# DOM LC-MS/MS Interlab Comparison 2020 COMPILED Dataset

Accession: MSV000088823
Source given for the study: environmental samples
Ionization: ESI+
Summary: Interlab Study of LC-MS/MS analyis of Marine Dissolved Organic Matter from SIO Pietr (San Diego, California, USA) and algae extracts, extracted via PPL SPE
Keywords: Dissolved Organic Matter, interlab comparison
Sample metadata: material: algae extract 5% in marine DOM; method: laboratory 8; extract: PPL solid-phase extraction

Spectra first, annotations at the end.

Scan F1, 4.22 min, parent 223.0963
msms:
  - [59.050, 4, "C3H7O+"]
  - [93.070, 6, "C7H9+"]
  - [95.050, 4, "C6H7O+"]
  - [107.050, 6, "C7H7O+"]
  - [107.086, 11, "C8H11+"]
  - [109.065, 11, "C7H9O+"]
  - [117.070, 6, "C9H9+"]
  - [119.086, 5, "C9H11+"]
  - [121.065, 24, "C8H9O+"]
  - [121.101, 6, "C9H13+"]
  - [123.081, 6, "C8H11O+"]
  - [135.081, 49, "C9H11O+ (loss of C3H4O3)"]
  - [135.117, 5, "C10H15+ (loss of C2O4)"]
  - [145.065, 9, "C10H9O+ (loss of C2H6O3)"]
  - [145.101, 5, "C11H13+ (loss of CH2O4)"]
  - [149.024, 4, "C8H5O3+ (loss of C4H10O)"]
  - [149.060, 100, "C9H9O2+ (loss of C3H6O2)"]
  - [149.096, 10, "C10H13O+ (loss of C2H2O3)"]
  - [159.081, 5, "C11H11O+ (loss of CH2O2 + H2O)"]
  - [159.117, 7]
  - [163.075, 61, "C10H11O2+ (loss of C2H4O2)"]
  - [163.112, 12]
  - [165.091, 4, "C10H13O2+ (loss of C2H2O2)"]
  - [167.071, 4, "C9H11O3+ (loss of C3H4O)"]
  - [177.055, 5, "C10H9O3+ (loss of C2H6O)"]
  - [177.091, 17, "C11H13O2+ (loss of CH2O2)"]
  - [177.128, 9]
  - [181.086, 12, "C10H13O3+ (loss of C2H2O)"]
  - [187.112, 6]
  - [191.071, 19, "C11H11O3+ (loss of CH4O)"]
  - [191.082, 5]
  - [195.102, 9, "C11H15O3+ (loss of CO)"]
  - [205.086, 19, "C12H13O3+ (loss of H2O)"]
  - [205.122, 16]
  - [220.906, 6]
  - [223.096, 78, "C12H15O4+ precursor"]
Scan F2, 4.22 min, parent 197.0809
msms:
  - [55.019, 8, "C3H3O+"]
  - [79.055, 18, "C6H7+"]
  - [81.071, 7, "C6H9+"]
  - [91.055, 6, "C7H7+"]
  - [93.070, 6, "C7H9+"]
  - [95.050, 10, "C6H7O+"]
  - [95.086, 9, "C7H11+"]
  - [97.065, 5, "C6H9O+"]
  - [105.070, 10, "C8H9+ (loss of C2H4O4)"]
  - [107.050, 12, "C7H7O+ (loss of C3H6O3)"]
  - [107.086, 20, "C8H11+ (loss of C2H2O4)"]
  - [109.065, 26, "C7H9O+ (loss of C3H4O3)"]
  - [109.102, 6, "C8H13+ (loss of C2O4)"]
  - [111.044, 4]
  - [119.086, 5, "C9H11+ (loss of CH2O4)"]
  - [121.065, 4, "C8H9O+ (loss of C2H4O3)"]
  - [123.044, 6, "C7H7O2+ (loss of C3H6O2)"]
  - [123.081, 38, "C8H11O+ (loss of C2H2O3)"]
  - [133.065, 9, "C9H9O+ (loss of CH2O2 + H2O)"]
  - [133.101, 12]
  - [135.117, 7]
  - [137.060, 93, "C8H9O2+ (loss of C2H4O2)"]
  - [137.096, 14]
  - [139.075, 5, "C8H11O2+ (loss of C2H2O2)"]
  - [151.075, 100, "C9H11O2+ (loss of CH2O2)"]
  - [151.112, 8]
  - [155.070, 6, "C8H11O3+ (loss of C2H2O)"]
  - [161.096, 10]
  - [165.055, 17, "C9H9O3+ (loss of CH4O)"]
  - [165.091, 5]
  - [169.050, 6, "C8H9O4+ (loss of C2H4)"]
  - [169.086, 65, "C9H13O3+ (loss of CO)"]
  - [179.070, 28, "C10H11O3+ (loss of H2O)"]
  - [179.107, 31]
  - [179.126, 5]
  - [197.081, 35, "C10H13O4+ precursor"]
Scan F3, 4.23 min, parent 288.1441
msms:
  - [83.050, 4]
  - [99.044, 2]
  - [111.044, 31, "C6H7O2+"]
  - [139.039, 2]
  - [143.070, 2]
  - [155.070, 5, "C8H11O3+"]
  - [165.091, 2]
  - [175.076, 4, "C11H11O2+"]
  - [179.070, 14, "C10H11O3+"]
  - [193.086, 10, "C11H13O3+ (loss of C2H9NO3)"]
  - [196.097, 2]
  - [207.102, 3]
  - [211.097, 14, "C11H15O4+ (loss of C2H7NO2)"]
  - [214.095, 2]
  - [216.752, 28]
  - [221.081, 6, "C12H13O4+ (loss of CH9NO2)"]
  - [225.112, 3]
  - [228.086, 2]
  - [228.101, 2]
  - [228.122, 2]
  - [235.096, 4]
  - [238.107, 2]
  - [239.091, 100, "C12H15O5+ (loss of CH7NO)"]
  - [247.072, 10]
  - [247.094, 2]
  - [253.107, 9, "C13H17O5+ (loss of H2O + NH3)"]
  - [256.118, 5, "C12H18NO5+ (loss of CH4O)"]
  - [270.076, 3]
  - [270.148, 2]
  - [271.118, 12, "C13H19O6+ (loss of NH3)"]
  - [288.143, 5, "C13H22NO6+ precursor"]
Scan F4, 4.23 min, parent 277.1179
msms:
  - [145.101, 9, "C11H13+"]
  - [157.101, 8, "C12H13+"]
  - [159.081, 7, "C11H11O+"]
  - [159.092, 18, "C10H11N2+"]
  - [160.076, 58, "C10H10NO+"]
  - [171.117, 10, "C13H15+"]
  - [173.096, 11, "C12H13O+"]
  - [175.076, 11, "C11H11O2+"]
  - [175.112, 8, "C12H15O+"]
  - [177.102, 13, "C10H13N2O+"]
  - [185.096, 10, "C13H13O+ (loss of CH4N2O3)"]
  - [187.112, 14, "C13H15O+ (loss of CH2N2O3)"]
  - [189.091, 19, "C12H13O2+ (loss of C2H4N2O2)"]
  - [199.076, 8, "C13H11O2+ (loss of CH6N2O2)"]
  - [203.081, 89, "C11H11N2O2+ (loss of C3H6O2)"]
  - [203.106, 13, "C13H15O2+ (loss of CH2N2O2)"]
  - [213.091, 8]
  - [215.107, 8]
  - [217.086, 22, "C13H13O3+ (loss of CH4N2O)"]
  - [217.097, 10, "C12H13N2O2+ (loss of C2H4O2)"]
  - [217.123, 15]
  - [220.905, 11]
  - [220.921, 7]
  - [227.082, 10, "C13H11N2O2+ (loss of CH6O2)"]
  - [231.102, 31]
  - [231.113, 19, "C13H15N2O2+ (loss of CH2O2)"]
  - [231.138, 15]
  - [232.133, 7]
  - [235.096, 7, "C13H15O4+ (loss of CH2N2)"]
  - [243.102, 14]
  - [245.092, 29, "C13H13N2O3+ (loss of CH4O)"]
  - [259.096, 15]
  - [259.109, 23, "C14H15N2O3+ (loss of H2O)"]
  - [259.133, 13]
  - [260.129, 12]
  - [277.119, 100, "C14H17N2O4+ precursor"]
Scan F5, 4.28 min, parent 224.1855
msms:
  - [57.034, 5, "C3H5O+"]
  - [59.050, 17, "C3H7O+"]
  - [73.065, 100, "C4H9O+"]
  - [113.964, 4]
  - [117.091, 8, "C6H13O2+"]
  - [122.060, 4]
  - [124.076, 3]
  - [126.055, 6]
  - [131.107, 27, "C7H15O2+ (loss of C3H11NO2)"]
  - [136.076, 3]
  - [136.084, 3]
  - [141.959, 3]
  - [150.055, 4]
  - [159.969, 3]
  - [164.070, 13]
  - [164.079, 4]
  - [164.107, 6]
  - [164.115, 3]
  - [178.086, 8]
  - [178.122, 4]
  - [179.106, 3]
  - [182.081, 7]
  - [183.101, 5]
  - [192.065, 11]
  - [192.085, 3]
  - [192.102, 6]
  - [196.097, 5]
  - [200.972, 3]
  - [206.081, 8]
  - [206.117, 10]
  - [206.127, 3]
  - [206.154, 3]
  - [207.159, 18, "C10H23O4+ (loss of NH3)"]
  - [220.908, 9]
  - [220.934, 3]
  - [220.943, 3]
Scan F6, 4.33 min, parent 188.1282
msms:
  - [55.055, 5, "C4H7+"]
  - [69.071, 5, "C5H9+"]
  - [83.086, 41, "C6H11+"]
  - [93.070, 3]
  - [95.086, 3]
  - [97.065, 2]
  - [110.097, 4]
  - [111.044, 2]
  - [111.081, 44, "C7H11O+ (loss of C2H7NO2)"]
  - [121.065, 3]
  - [125.096, 2]
  - [126.055, 2]
  - [128.071, 5, "C6H10NO2+ (loss of C3H8O)"]
  - [128.107, 26, "C7H14NO+ (loss of C2H4O2)"]
  - [129.091, 3]
  - [138.091, 9, "C8H12NO+ (loss of CH6O2)"]
  - [139.075, 70, "C8H11O2+ (loss of CH7NO)"]
  - [143.107, 6, "C8H15O2+ (loss of CH3NO)"]
  - [153.091, 3]
  - [156.102, 100, "C8H14NO2+ (loss of CH4O)"]
  - [157.086, 20, "C8H13O3+ (loss of CH5N)"]
  - [170.081, 3]
  - [171.102, 3]
  - [173.024, 4]
  - [174.112, 68, "C8H16NO3+ (loss of CH2)"]
  - [188.128, 6, "C9H18NO3+ precursor"]
Scan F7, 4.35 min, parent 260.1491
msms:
  - [95.050, 39, "C6H7O+"]
  - [107.049, 11, "C7H7O+"]
  - [111.044, 4]
  - [143.070, 7, "C7H11O3+"]
  - [151.075, 100, "C9H11O2+"]
  - [153.055, 17]
  - [165.091, 5, "C10H13O2+ (loss of C2H9NO3)"]
  - [167.070, 71, "C9H11O3+ (loss of C3H11NO2)"]
  - [183.101, 2]
  - [193.086, 4]
  - [207.102, 2]
  - [211.096, 50, "C11H15O4+ (loss of CH7NO)"]
  - [225.112, 65, "C12H17O4+ (loss of H2O + NH3)"]
  - [243.123, 4]
Scan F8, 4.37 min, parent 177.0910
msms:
  - [55.935, 1]
  - [67.055, 1]
  - [79.055, 2, "C6H7+ (loss of C5H6O2)"]
  - [83.050, 4, "C5H7O+ (loss of C6H6O)"]
  - [91.055, 3, "C7H7+ (loss of C4H6O2)"]
  - [93.070, 4, "C7H9+ (loss of C4H4O2)"]
  - [95.050, 20, "C6H7O+ (loss of C5H6O)"]
  - [105.070, 4, "C8H9+ (loss of C3H4O2)"]
  - [107.049, 1]
  - [107.086, 5, "C8H11+ (loss of C3H2O2)"]
  - [109.076, 2]
  - [117.070, 11, "C9H9+ (loss of C2H4O2)"]
  - [119.086, 1]
  - [121.065, 2, "C8H9O+ (loss of C3H4O)"]
  - [121.101, 3, "C9H13+ (loss of C2O2)"]
  - [123.044, 1]
  - [128.951, 3]
  - [131.060, 2]
  - [131.086, 17, "C10H11+ (loss of CH2O2)"]
  - [133.065, 1, "C9H9O+ (loss of C2H4O)"]
  - [133.101, 1]
  - [135.044, 1]
  - [135.080, 5, "C9H11O+ (loss of C2H2O)"]
  - [135.945, 1]
  - [140.034, 1]
  - [146.961, 4]
  - [149.023, 1]
  - [149.060, 3, "C9H9O2+ (loss of C2H4)"]
  - [149.096, 13, "C10H13O+ (loss of CO)"]
  - [153.956, 1]
  - [158.961, 1]
  - [159.044, 1]
  - [159.080, 35, "C11H11O+ (loss of H2O)"]
  - [159.117, 1]
  - [169.977, 1]
  - [177.091, 100, "C11H13O2+ precursor"]
Scan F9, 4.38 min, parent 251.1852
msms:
  - [57.034, 7, "C3H5O+"]
  - [59.050, 100, "C3H7O+"]
  - [117.091, 24, "C6H13O2+"]
  - [145.101, 2]
  - [163.075, 3]
  - [175.133, 4]
  - [177.091, 3]
  - [191.070, 4]
  - [191.107, 4]
  - [205.086, 3]
  - [205.123, 3]
  - [218.238, 6]
  - [219.077, 3]
  - [219.102, 2]
  - [233.118, 3]
  - [251.186, 8, "C12H27O5+ precursor"]
Scan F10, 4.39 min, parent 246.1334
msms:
  - [97.065, 7, "C6H9O+"]
  - [99.045, 25, "C5H7O2+"]
  - [101.060, 13, "C5H9O2+"]
  - [105.070, 11, "C8H9+"]
  - [107.086, 9, "C8H11+"]
  - [109.065, 46, "C7H9O+"]
  - [115.039, 85, "C5H7O3+"]
  - [119.086, 7, "C9H11+"]
  - [137.060, 12, "C8H9O2+"]
  - [151.075, 30, "C9H11O2+ (loss of C2H9NO3)"]
  - [151.112, 10, "C10H15O+ (loss of CH5NO4)"]
  - [154.086, 13, "C8H12NO2+ (loss of C3H8O3)"]
  - [169.086, 16, "C9H13O3+ (loss of C2H7NO2)"]
  - [179.070, 42, "C10H11O3+ (loss of CH9NO2)"]
  - [183.102, 38, "C10H15O3+ (loss of CH5NO2)"]
  - [186.091, 10]
  - [193.122, 9]
  - [197.081, 36, "C10H13O4+ (loss of CH7NO)"]
  - [200.116, 7]
  - [205.051, 8]
  - [205.085, 7]
  - [211.096, 51, "C11H15O4+ (loss of H2O + NH3)"]
  - [211.133, 29]
  - [214.050, 7]
  - [214.107, 18, "C10H16NO4+ (loss of CH4O)"]
  - [215.092, 19, "C10H15O5+ (loss of CH5N)"]
  - [218.080, 8]
  - [218.117, 12]
  - [220.901, 15]
  - [220.917, 24]
  - [220.929, 9]
  - [220.939, 10]
  - [220.949, 9]
  - [228.101, 8]
  - [229.107, 100, "C11H17O5+ (loss of NH3)"]
  - [246.133, 12, "C11H20NO5+ precursor"]
Scan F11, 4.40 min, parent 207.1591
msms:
  - [59.050, 11, "C3H7O+"]
  - [73.065, 100, "C4H9O+"]
  - [119.086, 3]
  - [131.107, 4]
  - [147.080, 3]
  - [161.096, 3]
  - [179.107, 3]
Scan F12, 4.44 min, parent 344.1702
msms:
  - [95.050, 20, "C6H7O+"]
  - [99.044, 21, "C5H7O2+"]
  - [109.065, 19, "C7H9O+"]
  - [123.080, 25, "C8H11O+"]
  - [175.075, 21, "C11H11O2+"]
  - [181.086, 21, "C10H13O3+"]
  - [203.106, 23, "C13H15O2+"]
  - [207.102, 23, "C12H15O3+"]
  - [224.091, 20]
  - [231.102, 24, "C14H15O3+"]
  - [235.096, 20]
  - [238.107, 24, "C12H16NO4+"]
  - [245.117, 24, "C15H17O3+ (loss of CH9NO4)"]
  - [249.112, 33, "C14H17O4+ (loss of C2H9NO3)"]
  - [252.086, 20]
  - [263.091, 23, "C14H15O5+ (loss of C2H11NO2)"]
  - [263.128, 35, "C15H19O4+ (loss of CH7NO3)"]
  - [266.102, 40, "C13H16NO5+ (loss of C3H10O2)"]
  - [267.123, 32, "C14H19O5+ (loss of C2H7NO2)"]
  - [277.071, 19]
  - [277.108, 22, "C15H17O5+ (loss of CH9NO2)"]
  - [281.102, 39, "C14H17O6+ (loss of C2H9NO)"]
  - [281.138, 25]
  - [284.113, 23, "C13H18NO6+ (loss of C3H8O)"]
  - [291.122, 44]
  - [295.117, 22, "C15H19O6+ (loss of CH7NO)"]
  - [300.232, 39]
  - [309.098, 53]
  - [309.133, 100, "C16H21O6+ (loss of H2O + NH3)"]
  - [312.108, 47]
  - [312.142, 35]
  - [326.123, 35]
  - [326.159, 23, "C16H24NO6+ (loss of H2O)"]
  - [327.108, 67]
  - [327.144, 79, "C16H23O7+ (loss of NH3)"]
  - [344.169, 38, "C16H26NO7+ precursor"]
Scan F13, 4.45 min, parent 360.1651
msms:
  - [99.045, 24, "C5H7O2+"]
  - [107.086, 22, "C8H11+"]
  - [109.065, 20, "C7H9O+"]
  - [121.065, 61, "C8H9O+"]
  - [123.081, 17, "C8H11O+"]
  - [147.080, 19, "C10H11O+"]
  - [155.070, 18, "C8H11O3+"]
  - [156.102, 31, "C8H14NO2+"]
  - [219.101, 29, "C13H15O3+"]
  - [223.096, 22, "C12H15O4+"]
  - [229.086, 18, "C14H13O3+"]
  - [229.183, 34]
  - [233.081, 22, "C13H13O4+"]
  - [243.100, 17]
  - [247.096, 30, "C14H15O4+"]
  - [261.112, 19, "C15H17O4+ (loss of CH9NO4)"]
  - [265.107, 38, "C14H17O5+ (loss of C2H9NO3)"]
  - [279.087, 19, "C14H15O6+ (loss of C2H11NO2)"]
  - [279.123, 35, "C15H19O5+ (loss of CH7NO3)"]
  - [283.117, 45, "C14H19O6+ (loss of C2H7NO2)"]
  - [293.102, 26, "C15H17O6+ (loss of CH9NO2)"]
  - [297.096, 19]
  - [297.133, 34, "C15H21O6+ (loss of CH5NO2)"]
  - [300.122, 25, "C14H20O7+•"]
  - [307.117, 43, "C16H19O6+ (loss of 2 H2O + NH3)"]
  - [307.153, 20]
  - [311.113, 26, "C15H19O7+ (loss of CH7NO)"]
  - [325.092, 31]
  - [325.128, 100, "C16H21O7+ (loss of H2O + NH3)"]
  - [325.164, 19]
  - [332.148, 17, "C15H24O8+•"]
  - [342.099, 17]
  - [342.135, 17]
  - [342.172, 25]
  - [343.103, 21]
  - [343.140, 62, "C16H23O8+ (loss of NH3)"]
Scan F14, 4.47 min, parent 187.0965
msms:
  - [81.070, 12, "C6H9+"]
  - [109.065, 36, "C7H9O+ (loss of C2H6O3)"]
  - [111.044, 3]
  - [127.075, 4, "C7H11O2+ (loss of C2H4O2)"]
  - [137.060, 100, "C8H9O2+ (loss of CH6O2)"]
  - [141.091, 2]
  - [155.070, 5, "C8H11O3+ (loss of CH4O)"]
  - [169.086, 3]
  - [173.081, 3]
Scan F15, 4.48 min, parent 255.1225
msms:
  - [69.071, 11, "C5H9+"]
  - [95.050, 14, "C6H7O+"]
  - [107.086, 11, "C8H11+"]
  - [109.065, 22, "C7H9O+"]
  - [111.044, 100, "C6H7O2+"]
  - [121.101, 17, "C9H13+"]
  - [123.081, 12, "C8H11O+"]
  - [125.060, 10, "C7H9O2+"]
  - [135.081, 14, "C9H11O+"]
  - [139.112, 12, "C9H15O+"]
  - [141.001, 24]
  - [149.096, 21, "C10H13O+"]
  - [151.075, 9, "C9H11O2+"]
  - [153.091, 9, "C9H13O2+"]
  - [158.027, 25]
  - [163.075, 18, "C10H11O2+ (loss of C3H8O3)"]
  - [167.071, 9, "C9H11O3+ (loss of C4H8O2)"]
  - [167.107, 56, "C10H15O2+ (loss of C3H4O3)"]
  - [173.096, 10, "C12H13O+ (loss of CH6O4)"]
  - [177.055, 10, "C10H9O3+ (loss of C3H10O2)"]
  - [177.091, 34, "C11H13O2+ (loss of C2H6O3)"]
  - [181.086, 13, "C10H13O3+ (loss of C3H6O2)"]
  - [191.107, 23, "C12H15O2+ (loss of CH2O2 + H2O)"]
  - [195.066, 18, "C10H11O4+ (loss of C3H8O)"]
  - [195.102, 40, "C11H15O3+ (loss of C2H4O2)"]
  - [205.086, 17, "C12H13O3+ (loss of CH6O2)"]
  - [209.081, 9, "C11H13O4+ (loss of C2H6O)"]
  - [209.117, 34, "C12H17O3+ (loss of CH2O2)"]
  - [214.090, 19]
  - [219.102, 23, "C13H15O3+ (loss of 2 H2O)"]
  - [220.044, 15]
  - [223.061, 15]
  - [223.096, 16, "C12H15O4+ (loss of CH4O)"]
  - [237.076, 12]
  - [237.112, 53, "C13H17O4+ (loss of H2O)"]
  - [255.122, 54, "C13H19O5+ precursor"]
Scan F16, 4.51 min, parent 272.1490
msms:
  - [90.055, 48, "C3H8NO2+"]
  - [95.086, 9, "C7H11+"]
  - [109.065, 19, "C7H9O+"]
  - [109.101, 13, "C8H13+"]
  - [111.044, 100, "C6H7O2+"]
  - [121.101, 11, "C9H13+"]
  - [123.117, 8, "C9H15+"]
  - [127.075, 11, "C7H11O2+"]
  - [137.096, 31, "C9H13O+"]
  - [139.076, 12, "C8H11O2+"]
  - [139.112, 14, "C9H15O+"]
  - [149.096, 7, "C10H13O+"]
  - [155.070, 7, "C8H11O3+"]
  - [165.091, 81, "C10H13O2+"]
  - [167.107, 99, "C10H15O2+"]
  - [177.091, 7, "C11H13O2+ (loss of C2H9NO3)"]
  - [180.073, 7]
  - [191.107, 13, "C12H15O2+ (loss of CH7NO3)"]
  - [194.081, 11, "C10H12NO3+ (loss of C3H10O2)"]
  - [195.102, 8, "C11H15O3+ (loss of C2H7NO2)"]
  - [209.117, 38, "C12H17O3+ (loss of CH5NO2)"]
  - [212.092, 14, "C10H14NO4+ (loss of C3H8O)"]
  - [212.128, 9, "C11H18NO3+ (loss of C2H4O2)"]
  - [219.102, 17, "C13H15O3+ (loss of 2 H2O + NH3)"]
  - [220.906, 7]
  - [220.922, 24]
  - [220.934, 8]
  - [220.944, 9]
  - [220.953, 7]
  - [226.144, 26, "C12H20NO3+ (loss of CH2O2)"]
  - [237.112, 45, "C13H17O4+ (loss of H2O + NH3)"]
  - [240.087, 13]
  - [240.123, 12, "C12H18NO4+ (loss of CH4O)"]
  - [254.139, 54, "C13H20NO4+ (loss of H2O)"]
  - [255.123, 97, "C13H19O5+ (loss of NH3)"]
  - [272.149, 77, "C13H22NO5+ precursor"]
Scan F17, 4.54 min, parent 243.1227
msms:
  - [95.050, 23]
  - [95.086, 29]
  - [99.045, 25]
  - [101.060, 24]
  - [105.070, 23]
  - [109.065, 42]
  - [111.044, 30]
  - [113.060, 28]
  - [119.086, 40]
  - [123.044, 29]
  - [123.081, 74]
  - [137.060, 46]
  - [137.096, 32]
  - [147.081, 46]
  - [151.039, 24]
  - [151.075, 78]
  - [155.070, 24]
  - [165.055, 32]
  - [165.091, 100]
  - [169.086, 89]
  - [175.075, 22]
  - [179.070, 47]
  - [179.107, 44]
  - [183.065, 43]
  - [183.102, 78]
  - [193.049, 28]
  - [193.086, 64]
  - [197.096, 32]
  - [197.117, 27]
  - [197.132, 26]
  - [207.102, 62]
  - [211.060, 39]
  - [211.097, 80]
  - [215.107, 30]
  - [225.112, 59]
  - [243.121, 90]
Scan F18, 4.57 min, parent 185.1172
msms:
  - [79.055, 7, "C6H7+"]
  - [81.070, 5, "C6H9+"]
  - [83.050, 4]
  - [84.960, 2]
  - [93.070, 6, "C7H9+ (loss of C3H8O3)"]
  - [95.086, 4, "C7H11+ (loss of C3H6O3)"]
  - [97.065, 6, "C6H9O+ (loss of C4H8O2)"]
  - [107.049, 6, "C7H7O+ (loss of C3H10O2)"]
  - [107.086, 29, "C8H11+ (loss of C2H6O3)"]
  - [109.065, 18, "C7H9O+ (loss of C3H8O2)"]
  - [111.044, 20, "C6H7O2+ (loss of C4H10O)"]
  - [117.980, 3]
  - [121.065, 3]
  - [121.101, 25, "C9H13+ (loss of CH2O2 + H2O)"]
  - [123.081, 3]
  - [125.060, 12, "C7H9O2+ (loss of C3H8O)"]
  - [125.096, 11, "C8H13O+ (loss of C2H4O2)"]
  - [131.086, 9, "C10H11+ (loss of 3 H2O)"]
  - [135.044, 11]
  - [139.039, 6]
  - [139.075, 4]
  - [139.112, 16, "C9H15O+ (loss of CH2O2)"]
  - [149.096, 28, "C10H13O+ (loss of 2 H2O)"]
  - [153.055, 14]
  - [153.091, 6, "C9H13O2+ (loss of CH4O)"]
  - [167.070, 7]
  - [167.107, 100, "C10H15O2+ (loss of H2O)"]
  - [171.065, 4]
  - [185.117, 7, "C10H17O3+ precursor"]

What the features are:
F1 (223.0963): Ion formula C12H15O4+; adduct and structure open.
F2 (197.0809): Ion formula C10H13O4+; adduct and structure open.
F3 (288.1441): Ion C13H22NO6+, likely [M+NH4]+ of C13H18O6; structure open.
F4 (277.1179): Ion C14H17N2O4+, likely [M+H]+ of C14H16N2O4; structure open.
Structure candidates for C14H16N2O4 [M+H]+, most likely first: COC(=O)CC(=O)NCCc1c[nH]c2ccc(O)cc12 (in silico), p=8%; Bufobutanoic Acid, O=C(O)CCC(=O)NCCc1c[nH]c2ccc(O)cc12, p=8%; none of these, p=84%
F5 (224.1855): Ion C10H26NO4+, likely [M+NH4]+ of C10H22O4; structure open.
F6 (188.1282): Ion C9H18NO3+, likely [M+H]+ of C9H17NO3; structure open. Class: Fatty Acyls.
Structure candidates for C9H17NO3 [M+H]+, most likely first: methyl 8-amino-8-oxooctanoate, COC(=O)CCCCCCC(N)=O, p=23%; 9-amino-9-oxononanoic acid, NC(=O)CCCCCCCC(=O)O, p=4%; none of these, p=73%
F7 (260.1491): Ion formula C12H22NO5+; adduct and structure open.
F8 (177.0910): Ion formula C11H13O2+; adduct and structure open.
F9 (251.1852): Ion C12H27O5+, likely [M+H]+ of C12H26O5; structure open.
Structure candidates for C12H26O5 [M+H]+, most likely first: Tetrapropylene glycol, CC(O)COC(C)COC(C)COC(C)CO, p=54%; CC(O)COCC(C)OC(C)COCC(C)O, p=7%; 1-[2-[2-(2-hydroxypropoxy)propoxy]propoxy]propan-2-ol, CC(O)COCC(C)OCC(C)OCC(C)O, p=6%; 3-[3-[3-(3-hydroxypropoxy)propoxy]propoxy]propan-1-ol, OCCCOCCCOCCCOCCCO, p=4%; none of these, p=29%
F10 (246.1334): Ion formula C11H20NO5+; adduct and structure open.
F11 (207.1591): Ion C10H23O4+, likely [M+H]+ of C10H22O4; structure open. Class: Organooxygen compounds.
Structure candidates for C10H22O4 [M+H]+, most likely first: COCC(C)OCC(C)OCC(C)O, p=44%; 2-[2-(2-methoxypropoxy)propoxy]propan-1-ol, COC(C)COC(C)COC(C)CO, p=4%; none of these, p=52%
F12 (344.1702): Ion formula C16H26NO7+; adduct and structure open.
F13 (360.1651): Ion formula C16H26NO8+; adduct and structure open.
F14 (187.0965): Ion formula C9H15O4+; adduct and structure open.
F15 (255.1225): Ion formula C13H19O5+; adduct and structure open.
F16 (272.1490): Ion formula C13H22NO5+; adduct and structure open.
F17 (243.1227): Unknown.
F18 (185.1172): Ion C10H17O3+, likely [M+H]+ of C10H16O3; structure open.
